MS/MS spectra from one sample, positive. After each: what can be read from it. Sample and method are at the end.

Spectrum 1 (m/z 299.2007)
299.201	100	precursor
281.190	19
257.190	12	C18H25O+ (loss of C2H2O)
199.148	10	C15H19+ (loss of C5H8O2)
197.133	14	C15H17+ (loss of C5H10O2)
185.133	10	C14H17+ (loss of C6H10O2)
173.133	11	C13H17+ (loss of C7H10O2)
173.096	11	C12H13O+ (loss of C8H14O)
171.117	12	C13H15+ (loss of C7H12O2)
169.101	12	C13H13+ (loss of C7H14O2)
161.096	10	C11H13O+ (loss of C9H14O)
159.117	12	C12H15+ (loss of C8H12O2)
157.101	16	C12H13+ (loss of C8H14O2)
145.101	47	C11H13+ (loss of C9H14O2)
143.086	14	C11H11+ (loss of C9H16O2)
135.080	18	C9H11O+ (loss of C11H16O)
133.101	15	C10H13+ (loss of C10H14O2)
131.086	14	C10H11+ (loss of C10H16O2)
121.102	16	C9H13+ (loss of C11H14O2)
119.086	41	C9H11+ (loss of C11H16O2)
109.065	15	C7H9O+ (loss of C13H18O)
107.086	24	C8H11+ (loss of C12H16O2)
105.070	26	C8H9+ (loss of C12H18O2)
95.086	10	C7H11+
95.050	35	C6H7O+
93.070	14	C7H9+
91.055	14	C7H7+
81.071	12	C6H9+
Interpretation: The ion is C20H27O2+. Estimated probability 1.00. CE 27.5.

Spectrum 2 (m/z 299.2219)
281.211	100	C17H29O3+ (loss of H2O)
175.148	8
147.117	10	C11H15+ (loss of C6H16O4)
145.101	11	C11H13+ (loss of C6H18O4)
139.112	22	C9H15O+ (loss of C8H16O3)
137.096	9	C9H13O+ (loss of C8H18O3)
135.117	6	C10H15+ (loss of C7H16O4)
133.101	13	C10H13+ (loss of C7H18O4)
131.086	6	C10H11+ (loss of C7H20O4)
127.076	22	C7H11O2+ (loss of C10H20O2)
121.102	19	C9H13+ (loss of C8H18O4)
119.086	19	C9H11+ (loss of C8H20O4)
111.081	8	C7H11O+ (loss of C10H20O3)
109.102	22	C8H13+ (loss of C9H18O4)
107.086	18	C8H11+ (loss of C9H20O4)
105.070	18	C8H9+ (loss of C9H22O4)
97.065	8	C6H9O+
95.086	39	C7H11+
93.071	34	C7H9+
91.055	10	C7H7+
85.066	42	C5H9O+
83.050	11	C5H7O+
81.071	28	C6H9+
79.055	13	C6H7+
71.050	7	C4H7O+
69.071	15	C5H9+
67.055	14	C5H7+
55.055	8	C4H7+
Interpretation: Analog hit: FA 18:2;O | [M+H]+ | delta +1.9793 | +O -CH2. Formula C17H30O4, [M+H]+. The scaffold is a hypothesis. CE 27.5.

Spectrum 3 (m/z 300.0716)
300.071	31	precursor
282.061	2
254.065	2
196.061	7	C9H10NO4+ (loss of C3H4O4)
124.040	100	C6H6NO2+ (loss of C6H8O6)
106.029	6	C6H4NO+ (loss of C6H10O7)
86.097	2
84.081	2
80.050	3
70.066	3
Interpretation: Ion C12H14NO8+, likely [M+H]+ of C12H13NO8; structure open. Estimated probability 0.72. CE 27.5.

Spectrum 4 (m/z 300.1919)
300.191	10	precursor
245.113	3
229.155	23	C11H21N2O3+ (loss of C3H5NO)
187.108	4
169.097	16	C8H13N2O2+ (loss of C6H13NO2)
159.113	6	C7H15N2O2+ (loss of C7H11NO2)
157.134	4
141.102	15	C7H13N2O+ (loss of C7H13NO3)
138.055	3
129.102	5	C6H13N2O+ (loss of C8H13NO3)
120.045	3
116.071	12	C5H10NO2+ (loss of C9H16N2O2)
110.072	2
98.097	3
86.097	34	C5H12N+
85.029	2
84.081	11	C5H10N+
84.045	4
74.097	2
72.082	10	C4H10N+
70.066	100	C4H8N+
69.071	3
Interpretation: Ion C14H26N3O4+, likely [M+H]+ of C14H25N3O4; structure open. Estimated probability 0.96. CE 27.5.
Ranked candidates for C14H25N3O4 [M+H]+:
Ala-Ile-Pro, CCC(C)C(NC(=O)C(C)N)C(=O)N1CCCC1C(=O)O, p=20%
Ala-Leu-Pro, CC(C)CC(NC(=O)C(C)N)C(=O)N1CCCC1C(=O)O, p=7%
something else, p=73%

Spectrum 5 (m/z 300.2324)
300.232	100	precursor
256.206	42	C18H26N+ (loss of C2H4O)
226.159	2
202.123	1
184.112	1
180.175	15	C12H22N+ (loss of C8H8O)
164.144	2
150.128	2
136.112	3	C9H14N+ (loss of C11H16O)
122.097	3	C8H12N+ (loss of C12H18O)
121.065	53	C8H9O+ (loss of C12H21N)
110.097	2
108.081	1
107.086	2
107.049	1
105.070	22	C8H9+ (loss of C12H21NO)
103.055	5	C8H7+ (loss of C12H23NO)
98.976	2
95.086	2
95.050	1
93.071	9	C7H9+
91.055	5	C7H7+
81.071	2	C6H9+
79.055	2	C6H7+
71.050	1
67.055	1
55.055	1
Interpretation: Ion formula probably C20H30NO+. Estimated probability 0.65. CE 27.5.

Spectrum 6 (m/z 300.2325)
300.232	83	precursor
256.206	100	C18H26N+ (loss of C2H4O)
226.159	5	C16H20N+ (loss of C4H10O)
202.123	4
184.112	3
136.112	6	C9H14N+ (loss of C11H16O)
105.070	44	C8H9+ (loss of C12H21NO)
Interpretation: Ion formula probably C20H30NO+. Estimated probability 0.73. CE 27.5.

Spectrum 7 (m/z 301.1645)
301.165	100	precursor
227.128	22	C12H19O4+ (loss of C3H6O2)
191.107	32	C12H15O2+ (loss of C3H10O4)
181.122	25	C11H17O2+ (loss of C4H8O4)
173.096	30	C12H13O+ (loss of C3H12O5)
163.112	58	C11H15O+ (loss of C4H10O5)
145.101	44	C11H13+ (loss of C4H12O6)
135.117	42	C10H15+ (loss of C5H10O6)
131.086	16	C10H11+ (loss of C5H14O6)
121.102	47	C9H13+ (loss of C6H12O6)
119.086	25	C9H11+ (loss of C6H14O6)
117.070	19	C9H9+ (loss of C6H16O6)
111.044	28	C6H7O2+ (loss of C9H18O4)
107.086	32	C8H11+ (loss of C7H14O6)
107.050	33	C7H7O+ (loss of C8H18O5)
105.070	20	C8H9+ (loss of C7H16O6)
97.065	18	C6H9O+
95.086	32	C7H11+
95.050	21	C6H7O+
93.070	46	C7H9+
91.055	33	C7H7+
83.050	26	C5H7O+
81.071	46	C6H9+
79.055	50	C6H7+
69.071	17	C5H9+
67.055	62	C5H7+
57.034	24	C3H5O+
55.055	19	C4H7+
Interpretation: The ion is C15H25O6+. Estimated probability 0.96. CE 27.5.

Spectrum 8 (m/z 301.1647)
301.165	100	precursor
227.128	17	C12H19O4+ (loss of C3H6O2)
209.117	16	C12H17O3+ (loss of C3H8O3)
191.107	33	C12H15O2+ (loss of C3H10O4)
181.122	24	C11H17O2+ (loss of C4H8O4)
173.096	26	C12H13O+ (loss of C3H12O5)
163.112	53	C11H15O+ (loss of C4H10O5)
153.128	14	C10H17O+ (loss of C5H8O5)
145.101	39	C11H13+ (loss of C4H12O6)
135.117	34	C10H15+ (loss of C5H10O6)
131.086	13	C10H11+ (loss of C5H14O6)
121.101	41	C9H13+ (loss of C6H12O6)
119.086	16	C9H11+ (loss of C6H14O6)
117.070	12	C9H9+ (loss of C6H16O6)
111.044	27	C6H7O2+ (loss of C9H18O4)
107.086	22	C8H11+ (loss of C7H14O6)
107.050	33	C7H7O+ (loss of C8H18O5)
105.070	13	C8H9+ (loss of C7H16O6)
97.065	15	C6H9O+
95.086	19	C7H11+
95.050	12	C6H7O+
93.071	42	C7H9+
91.055	23	C7H7+
83.050	19	C5H7O+
81.071	32	C6H9+
79.055	49	C6H7+
67.055	49	C5H7+
57.034	24	C3H5O+
Interpretation: The ion is C15H25O6+. Estimated probability 0.96. CE 27.5.

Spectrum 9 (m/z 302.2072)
189.123	8	C8H17N2O3+ (loss of C6H11NO)
171.113	20	C8H15N2O2+ (loss of C6H13NO2)
143.118	45	C7H15N2O+ (loss of C7H13NO3)
132.102	14	C6H14NO2+ (loss of C8H14N2O2)
129.103	2
128.008	5
86.097	100	C5H12N+
84.081	5	C5H10N+
75.056	7	C2H7N2O+
72.082	3
70.066	4	C4H8N+
69.071	4
Interpretation: Ion C14H28N3O4+, likely [M+H]+ of C14H27N3O4; structure open. Estimated probability 1.00. CE 27.5.

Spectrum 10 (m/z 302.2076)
231.170	2
189.124	5	C8H17N2O3+ (loss of C6H11NO)
185.129	13	C9H17N2O2+ (loss of C5H11NO2)
171.113	37	C8H15N2O2+ (loss of C6H13NO2)
157.134	12	C8H17N2O+ (loss of C6H11NO3)
143.118	72	C7H15N2O+ (loss of C7H13NO3)
133.050	7	C5H9O4+ (loss of C9H19N3)
132.102	7	C6H14NO2+ (loss of C8H14N2O2)
124.040	10	C6H6NO2+ (loss of C8H22N2O2)
118.087	5	C5H12NO2+ (loss of C9H16N2O2)
86.097	51	C5H12N+
84.081	4
72.082	100	C4H10N+
70.066	2
68.050	4	C4H6N+
55.055	4	C4H7+
Interpretation: Ion C14H28N3O4+, likely [M+H]+ of C14H27N3O4; structure open. Estimated probability 0.99. CE 27.5.
Ranked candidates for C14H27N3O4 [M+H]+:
Ala-Val-Ile, CCC(C)C(NC(=O)C(NC(=O)C(C)N)C(C)C)C(=O)O, p=18%
Ala-Val-Leu, CC(C)CC(NC(=O)C(NC(=O)C(C)N)C(C)C)C(=O)O, p=12%
something else, p=70%

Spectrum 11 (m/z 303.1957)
303.195	62	precursor
285.185	57	C19H25O2+ (loss of H2O)
205.122	19
167.107	74	C10H15O2+ (loss of C9H12O)
163.076	48	C10H11O2+ (loss of C9H16O)
159.117	19	C12H15+ (loss of C7H12O3)
149.096	39	C10H13O+ (loss of C9H14O2)
147.117	22	C11H15+ (loss of C8H12O3)
145.101	21	C11H13+ (loss of C8H14O3)
135.081	68	C9H11O+ (loss of C10H16O2)
133.101	26	C10H13+ (loss of C9H14O3)
131.086	23	C10H11+ (loss of C9H16O3)
123.081	21	C8H11O+ (loss of C11H16O2)
121.101	100	C9H13+ (loss of C10H14O3)
119.086	35	C9H11+ (loss of C10H16O3)
117.070	22	C9H9+ (loss of C10H18O3)
109.102	26	C8H13+ (loss of C11H14O3)
109.065	25	C7H9O+ (loss of C12H18O2)
107.086	69	C8H11+ (loss of C11H16O3)
105.070	59	C8H9+ (loss of C11H18O3)
95.086	38	C7H11+
95.050	24	C6H7O+
93.070	59	C7H9+
91.055	51	C7H7+
81.071	37	C6H9+
79.055	31	C6H7+
69.071	24	C5H9+
67.055	22	C5H7+
Interpretation: The ion is C19H27O3+. Estimated probability 1.00. CE 27.5.

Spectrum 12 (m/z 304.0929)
304.092	4	precursor
287.066	100	C14H11N2O5+ (loss of NH3)
258.064	19	C13H10N2O4+•
241.061	6	C13H9N2O3+ (loss of CH5NO2)
231.077	4	C12H11N2O3+ (loss of C2H3NO2)
230.069	4
213.066	41	C12H9N2O2+ (loss of C2H5NO3)
205.118	7
202.074	11	C11H10N2O2+•
201.066	13	C11H9N2O2+ (loss of C3H5NO3)
187.108	7
173.092	4
159.113	5
158.154	5
147.044	5	C9H7O2+ (loss of C5H7N3O3)
145.097	4
136.076	4	C8H10NO+ (loss of C6H4N2O4)
129.102	4
120.081	6	C8H10N+ (loss of C6H4N2O5)
110.072	4
98.097	7
86.097	7
84.081	12
74.061	5	C3H8NO+
72.082	25
70.066	11	C4H8N+
60.057	4
60.045	9	C2H6NO+
Interpretation: Ion formula probably C14H14N3O5+. Estimated probability 0.76. CE 27.5.

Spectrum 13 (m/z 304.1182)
304.118	100	precursor
286.107	9
276.123	5
274.108	2
258.133	4
258.112	9
230.119	2
215.094	4
214.087	3	C13H12NO2+ (loss of C3H6O3)
202.088	2
200.071	3	C12H10NO2+ (loss of C4H8O3)
191.094	3
186.091	5	C12H12NO+ (loss of C4H6O4)
172.076	2
158.154	23
158.061	2
147.080	4	C10H11O+ (loss of C6H7NO4)
147.044	42	C9H7O2+ (loss of C7H11NO3)
140.144	24
119.049	12	C8H7O+ (loss of C8H11NO4)
107.050	2
98.097	66	C6H12N+
91.055	5	C7H7+
84.082	2
70.066	5	C4H8N+
67.055	4	C5H7+
57.034	3	C3H5O+
55.019	2
Interpretation: The ion is C16H18NO5+. Estimated probability 0.91. CE 27.5.

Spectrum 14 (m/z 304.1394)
304.139	3	precursor
250.107	9	C13H16NO4+ (loss of 3 H2O)
208.097	13	C11H14NO3+ (loss of C2H8O4)
184.097	62	C9H14NO3+ (loss of C4H8O4)
145.050	6	C6H9O4+ (loss of C7H13NO3)
142.086	100	C7H12NO2+ (loss of C6H10O5)
138.091	3
127.039	13	C6H7O3+ (loss of C7H15NO4)
114.092	16	C6H12NO+ (loss of C7H10O6)
109.029	11	C6H5O2+ (loss of C7H17NO5)
103.039	5	C4H7O3+
97.065	5	C6H9O+
97.029	37	C5H5O2+
96.082	3
86.097	4
86.024	5	C3H4NO2+
85.029	56	C4H5O2+
84.081	3
84.045	4
81.034	6	C5H5O+
73.029	3
71.086	20	C5H11+
70.066	5	C4H8N+
69.071	34	C5H9+
69.034	13	C4H5O+
61.029	4	C2H5O2+
60.045	8	C2H6NO+
57.034	4
Interpretation: The ion is C13H22NO7+. Estimated probability 0.98. CE 27.5.

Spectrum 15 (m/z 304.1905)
304.191	87	precursor
158.154	55	C9H20NO+ (loss of C9H6O2)
147.044	100	C9H7O2+ (loss of C9H19NO)
140.143	30	C9H18N+ (loss of C9H8O3)
119.049	32	C8H7O+ (loss of C10H19NO2)
98.097	74	C6H12N+
91.055	10	C7H7+
70.066	4	C4H8N+
67.055	3	C5H7+
Interpretation: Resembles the [M+H]+ spectrum of Thesinine (O=C(C=Cc1ccc(O)cc1)OCC1CCN2CCCC12, m/z 288.1594); the precursor differs by +CH4. That gives C18H25NO3 ([M+H]+). The formula is firmer than the structure. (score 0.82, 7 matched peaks). CE 27.5.

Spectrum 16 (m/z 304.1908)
304.191	77	precursor
158.154	17
147.044	41	C9H7O2+ (loss of C9H19NO)
140.144	35	C9H18N+ (loss of C9H8O3)
119.050	10	C8H7O+ (loss of C10H19NO2)
98.097	100	C6H12N+
91.055	3	C7H7+
70.066	6	C4H8N+
67.055	3
Interpretation: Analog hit: 4-Propyl-2,3,4,4a,5,10b-hexahydrochromeno[4,3-b][1,4]oxazin-9-ol | CCCN1CCOC2c3cc(O)ccc3OCC21 | [M+H]+ | delta +54.0470 | +C4H6. So [M+H]+ of C18H25NO3. The scaffold is a hypothesis. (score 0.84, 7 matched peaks). CE 27.5.

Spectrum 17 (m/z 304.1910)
304.191	100	precursor
158.154	44	C9H20NO+ (loss of C9H6O2)
147.044	85	C9H7O2+ (loss of C9H19NO)
140.144	36	C9H18N+ (loss of C9H8O3)
119.050	24	C8H7O+ (loss of C10H19NO2)
98.097	92	C6H12N+
91.055	6	C7H7+
70.066	6	C4H8N+
70.050	2
67.055	3	C5H7+
Interpretation: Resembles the [M+H]+ spectrum of Thesinine (O=C(C=Cc1ccc(O)cc1)OCC1CCN2CCCC12, m/z 288.1594); the precursor differs by +CH4. Formula C18H25NO3, [M+H]+. The link is tentative. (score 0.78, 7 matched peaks). CE 27.5.

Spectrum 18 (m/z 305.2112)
305.213	100	precursor
287.201	70	C19H27O2+ (loss of H2O)
255.175	16	C18H23O+ (loss of CH6O2)
237.164	12	C18H21+ (loss of CH8O3)
205.122	23	C13H17O2+ (loss of C6H12O)
197.132	14
171.117	15	C13H15+ (loss of C6H14O3)
167.107	32	C10H15O2+ (loss of C9H14O)
165.091	16	C10H13O2+ (loss of C9H16O)
157.101	17	C12H13+ (loss of C7H16O3)
151.112	35	C10H15O+ (loss of C9H14O2)
150.104	48	C10H14O+•
149.096	38	C10H13O+ (loss of C9H16O2)
145.101	20	C11H13+ (loss of C8H16O3)
135.081	25	C9H11O+ (loss of C10H18O2)
131.086	18	C10H11+ (loss of C9H18O3)
125.096	12	C8H13O+ (loss of C11H16O2)
123.081	29	C8H11O+ (loss of C11H18O2)
121.102	43	C9H13+ (loss of C10H16O3)
119.086	23	C9H11+ (loss of C10H18O3)
117.070	14	C9H9+ (loss of C10H20O3)
107.086	17	C8H11+ (loss of C11H18O3)
105.070	33	C8H9+
95.086	13	C7H11+
93.071	25	C7H9+
91.055	40	C7H7+
85.065	30	C5H9O+
59.050	43	C3H7O+
Interpretation: The ion is C19H29O3+. Estimated probability 1.00. CE 27.5.

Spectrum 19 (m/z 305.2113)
305.213	100	precursor
287.201	65	C19H27O2+ (loss of H2O)
255.175	20	C18H23O+ (loss of CH6O2)
205.122	18	C13H17O2+ (loss of C6H12O)
197.132	13
173.133	13	C13H17+ (loss of C6H12O3)
171.117	17	C13H15+ (loss of C6H14O3)
167.107	25	C10H15O2+ (loss of C9H14O)
165.091	22	C10H13O2+ (loss of C9H16O)
157.102	12	C12H13+ (loss of C7H16O3)
151.112	37	C10H15O+ (loss of C9H14O2)
150.104	40	C10H14O+•
149.096	26	C10H13O+ (loss of C9H16O2)
145.101	23	C11H13+ (loss of C8H16O3)
135.081	24	C9H11O+ (loss of C10H18O2)
131.086	14	C10H11+ (loss of C9H18O3)
125.096	23	C8H13O+ (loss of C11H16O2)
123.081	27	C8H11O+ (loss of C11H18O2)
121.102	43	C9H13+ (loss of C10H16O3)
119.086	24	C9H11+ (loss of C10H18O3)
107.086	20	C8H11+ (loss of C11H18O3)
105.070	31	C8H9+
95.086	19	C7H11+
93.070	24	C7H9+
91.055	35	C7H7+
85.066	32	C5H9O+
59.050	41	C3H7O+
55.055	15	C4H7+
Interpretation: The ion is C19H29O3+. Estimated probability 1.00. CE 27.5.

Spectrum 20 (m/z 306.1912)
306.191	84	precursor
248.149	5	C11H22NO5+ (loss of C3H6O)
144.138	100	C8H18NO+ (loss of C6H10O5)
127.039	2
126.128	19	C8H16N+ (loss of C6H12O6)
97.029	5	C5H5O2+
85.029	11	C4H5O2+
84.081	26	C5H10N+
81.034	2
69.034	7	C4H5O+
67.055	2
61.029	2
Interpretation: The ion is C14H28NO6+. Estimated probability 1.00. CE 27.5.

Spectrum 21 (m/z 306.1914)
306.191	78	precursor
248.150	6	C11H22NO5+ (loss of C3H6O)
144.138	100	C8H18NO+ (loss of C6H10O5)
127.039	3
126.128	19	C8H16N+ (loss of C6H12O6)
97.029	5	C5H5O2+
85.029	11	C4H5O2+
84.081	27	C5H10N+
81.034	2
69.034	6	C4H5O+
61.029	3
Interpretation: Ion C14H28NO6+, likely [M+H]+ of C14H27NO6; structure open. Estimated probability 0.97. CE 27.5.

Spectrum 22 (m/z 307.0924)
289.082	15	C14H13N2O5+ (loss of H2O)
271.072	20	C14H11N2O4+ (loss of 2 H2O)
261.087	27	C13H13N2O4+ (loss of CH2O2)
247.032	12
245.092	28	C13H13N2O3+ (loss of CH2O3)
243.077	11	C13H11N2O3+ (loss of CH2O2 + H2O)
232.901	8
227.082	22	C13H11N2O2+ (loss of CH4O4)
215.004	7
203.081	8
202.891	60
187.009	7
185.071	18	C11H9N2O+ (loss of C3H6O5)
175.087	40	C10H11N2O+ (loss of C4H4O5)
159.092	29	C10H11N2+ (loss of C4H4O6)
158.060	97	C10H8NO+ (loss of C4H7NO5)
157.076	100	C10H9N2+ (loss of C4H6O6)
146.061	7	C9H8NO+ (loss of C5H7NO5)
132.082	15	C9H10N+ (loss of C5H5NO6)
132.045	29	C8H6NO+ (loss of C6H9NO5)
130.065	90	C9H8N+ (loss of C5H7NO6)
119.019	16
112.896	11
101.009	11
98.976	12
94.930	9
84.081	9	C5H10N+
56.966	16
Interpretation: Ion C14H15N2O6+, likely [M+H]+ of C14H14N2O6; structure open. Estimated probability 0.91. CE 27.5.

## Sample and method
Species named by the depositors: Sedum alfredii
Mass spectrometer: Q Exactive
Data set: Reference metabolome of Sedum alfredii, several tissues, redundant spectra removed
